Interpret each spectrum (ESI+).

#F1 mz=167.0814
x=79.0547 I=0.02
x=83.0861 I=0.01
x=84.9601 I=0.01
x=94.0655 I=0.03
x=102.0334 I=0.05 id=C7H4N+ (CH7NO2 lost)
x=106.0654 I=0.18 id=C7H8N+ (CH3NO2 lost)
x=107.0683 I=0.01
x=108.0684 I=0.09 id=C6H8N2+•
x=111.0385 I=0.06
x=111.0445 I=0.03
x=115.0410 I=0.04
x=119.0017 I=0.02
x=121.0761 I=0.45 id=C7H9N2+ (CH2O2 lost)
x=122.0795 I=0.04
x=123.0917 I=0.67 id=C7H11N2+ (CO2 lost)
x=124.0463 I=0.22
x=124.0757 I=0.26 id=C7H10NO+ (HNCO lost)
x=124.0950 I=0.06
x=125.0790 I=0.02
x=133.0515 I=0.06
x=137.0121 I=0.01
x=137.0356 I=0.02
x=146.0410 I=0.06
x=149.0708 I=0.77 id=C8H9N2O+ (H2O lost)
x=150.0744 I=0.08
x=155.0462 I=0.02
x=163.0275 I=0.02
x=167.0813 I=1.00 id=precursor
-> Ion formula C8H11N2O2+; adduct and structure open. Elutes at 2.5 min.

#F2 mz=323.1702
x=83.0497 I=0.04
x=85.0653 I=0.01
x=87.0445 I=0.01
x=89.0602 I=0.05 id=C4H9O2+
x=100.0760 I=0.07
x=101.0600 I=0.05 id=C5H9O2+
x=111.0443 I=0.29 id=C6H7O2+
x=112.0476 I=0.02
x=127.0755 I=0.02
x=129.0547 I=0.09 id=C6H9O3+
x=147.0652 I=0.01
x=155.0701 I=0.48
x=156.0735 I=0.05
x=173.0807 I=0.61
x=174.0841 I=0.06
x=199.0963 I=0.09
x=217.1068 I=1.00 id=C10H17O5+
x=218.1102 I=0.15
x=219.1118 I=0.01
x=261.1329 I=0.07 id=C12H21O6+ (C2H6O2 lost)
x=262.1367 I=0.01
-> Ion formula C14H27O8+; adduct and structure open. Class: Fatty Acyls. Elutes at 2.3 min.

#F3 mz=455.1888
x=196.2058 I=0.02
x=239.0887 I=1.00 id=C10H16NaO5+
x=240.0920 I=0.13
x=241.0935 I=0.01
x=455.1884 I=0.15 id=precursor
-> Ion formula C20H32NaO10+; adduct and structure open. Class: Carboxylic acids and derivatives. Another ion of the same compound would help confirm this. Elutes at 2.5 min.

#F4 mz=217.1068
x=83.0496 I=0.17 id=C5H7O+
x=83.0860 I=0.02
x=85.0652 I=0.03
x=87.0445 I=0.02
x=89.0237 I=0.03
x=89.0601 I=0.11 id=C4H9O2+
x=101.0600 I=0.15 id=C5H9O2+
x=111.0442 I=0.72 id=C6H7O2+
x=111.0800 I=0.01
x=112.0475 I=0.06
x=113.0597 I=0.02
x=127.0753 I=0.05 id=C7H11O2+ (C3H6O3 lost)
x=129.0545 I=0.14 id=C6H9O3+ (C4H8O2 lost)
x=137.0596 I=0.01
x=147.0650 I=0.01
x=155.0700 I=1.00
x=156.0733 I=0.11
x=173.0806 I=0.87
x=174.0839 I=0.10
x=199.0961 I=0.10 id=C10H15O4+ (H2O lost)
x=200.0994 I=0.01
x=217.1066 I=0.67 id=precursor
-> Ion formula C10H17O5+; adduct and structure open. Elutes at 2.5 min.

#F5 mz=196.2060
x=83.0860 I=0.07 id=C6H11+
x=84.0893 I=0.01
x=112.1121 I=0.01
x=114.1279 I=0.23 id=C7H16N+ (C6H10 lost)
x=115.1312 I=0.02
x=196.2057 I=1.00 id=precursor
-> Ion formula C13H26N+; adduct and structure open. Class: Organonitrogen compounds. Elutes at 2.6 min.

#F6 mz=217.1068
x=83.0496 I=0.15 id=C5H7O+
x=83.0860 I=0.02
x=84.0528 I=0.01
x=85.0653 I=0.03
x=87.0444 I=0.02
x=89.0237 I=0.03
x=89.0601 I=0.11 id=C4H9O2+
x=101.0600 I=0.14 id=C5H9O2+
x=102.0632 I=0.01
x=111.0442 I=0.71 id=C6H7O2+
x=111.0804 I=0.01
x=112.0475 I=0.05
x=113.0598 I=0.02
x=127.0754 I=0.05 id=C7H11O2+ (C3H6O3 lost)
x=129.0546 I=0.13 id=C6H9O3+ (C4H8O2 lost)
x=155.0701 I=1.00
x=156.0734 I=0.11
x=173.0807 I=0.88
x=174.0840 I=0.10
x=199.0963 I=0.10 id=C10H15O4+ (H2O lost)
x=200.1003 I=0.01
x=217.1068 I=0.66 id=precursor
-> Ion formula C10H17O5+; adduct and structure open. Elutes at 2.5 min.

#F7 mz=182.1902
x=83.0860 I=0.09 id=C6H11+ (C6H13N lost)
x=84.0894 I=0.01
x=100.1124 I=0.16 id=C6H14N+ (C6H10 lost)
x=101.1157 I=0.01
x=182.1902 I=1.00 id=precursor
-> Ion formula C12H24N+; adduct and structure open. Class: Organonitrogen compounds. Elutes at 2.6 min.

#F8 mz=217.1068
x=83.0496 I=0.16 id=C5H7O+
x=83.0860 I=0.02
x=84.0528 I=0.01
x=85.0652 I=0.03
x=87.0444 I=0.02
x=89.0237 I=0.03
x=89.0601 I=0.11 id=C4H9O2+
x=101.0599 I=0.16 id=C5H9O2+
x=111.0442 I=0.73 id=C6H7O2+
x=112.0474 I=0.06
x=113.0597 I=0.02
x=127.0753 I=0.05 id=C7H11O2+ (C3H6O3 lost)
x=129.0545 I=0.13 id=C6H9O3+ (C4H8O2 lost)
x=130.0577 I=0.01
x=137.0595 I=0.01
x=155.0699 I=1.00
x=156.0733 I=0.11
x=173.0806 I=0.90
x=174.0839 I=0.10
x=199.0961 I=0.10 id=C10H15O4+ (H2O lost)
x=200.0998 I=0.01
x=217.1066 I=0.64 id=precursor
-> Ion formula C10H17O5+; adduct and structure open. Elutes at 2.4 min.

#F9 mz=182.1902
x=83.0860 I=0.08 id=C6H11+ (C6H13N lost)
x=84.0893 I=0.01
x=100.1124 I=0.16 id=C6H14N+ (C6H10 lost)
x=101.1156 I=0.01
x=182.1901 I=1.00 id=precursor
-> Ion formula C12H24N+; adduct and structure open. Class: Organonitrogen compounds. Elutes at 2.5 min.

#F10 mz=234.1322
x=83.0497 I=0.03
x=85.0653 I=0.01
x=89.0602 I=0.05 id=C4H9O2+
x=101.0600 I=0.05 id=C5H9O2+
x=111.0443 I=0.24 id=C6H7O2+
x=112.0476 I=0.02
x=124.0463 I=0.08
x=127.0754 I=0.01
x=129.0547 I=0.08 id=C6H9O3+
x=133.0514 I=0.02
x=137.0357 I=0.01
x=146.0411 I=0.08
x=155.0473 I=0.05
x=155.0701 I=0.38
x=156.0734 I=0.04
x=163.0277 I=0.02
x=173.0807 I=0.53
x=174.0842 I=0.05
x=199.0963 I=0.07 id=C10H15O4+ (H2O + NH3 lost)
x=212.0985 I=0.02
x=214.0671 I=0.12
x=214.0858 I=0.03
x=217.1068 I=1.00 id=C10H17O5+ (NH3 lost)
x=218.1102 I=0.14
x=219.1118 I=0.01
x=223.0727 I=0.01
x=229.0382 I=0.01
x=229.0742 I=0.01
-> Ion formula C10H20NO5+; adduct and structure open. Elutes at 2.5 min.

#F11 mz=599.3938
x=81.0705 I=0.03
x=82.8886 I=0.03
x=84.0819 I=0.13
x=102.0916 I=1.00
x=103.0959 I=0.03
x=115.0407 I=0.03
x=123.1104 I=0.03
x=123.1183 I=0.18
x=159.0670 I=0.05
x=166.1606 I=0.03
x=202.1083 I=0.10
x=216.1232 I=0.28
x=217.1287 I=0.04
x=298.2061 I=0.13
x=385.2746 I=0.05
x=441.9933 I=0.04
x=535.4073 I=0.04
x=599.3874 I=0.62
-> Not annotated. Elutes at 2.3 min.

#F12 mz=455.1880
x=239.0886 I=1.00 id=C10H16NaO5+
x=240.0919 I=0.13
x=241.0938 I=0.01
x=455.1881 I=0.65 id=precursor
-> Ion formula C20H32NaO10+; adduct and structure open. Class: Carboxylic acids and derivatives. Another ion of the same compound would help confirm this. Elutes at 2.6 min.

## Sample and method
Species: Homo sapiens
Mass spectrometer: Q Exactive
Preparation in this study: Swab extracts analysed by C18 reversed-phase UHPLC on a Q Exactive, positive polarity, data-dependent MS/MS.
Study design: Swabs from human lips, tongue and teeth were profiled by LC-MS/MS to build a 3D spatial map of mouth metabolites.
Material: mouth swab
Method: C18 RP-UHPLC, Q Exactive, positive mode
Dataset: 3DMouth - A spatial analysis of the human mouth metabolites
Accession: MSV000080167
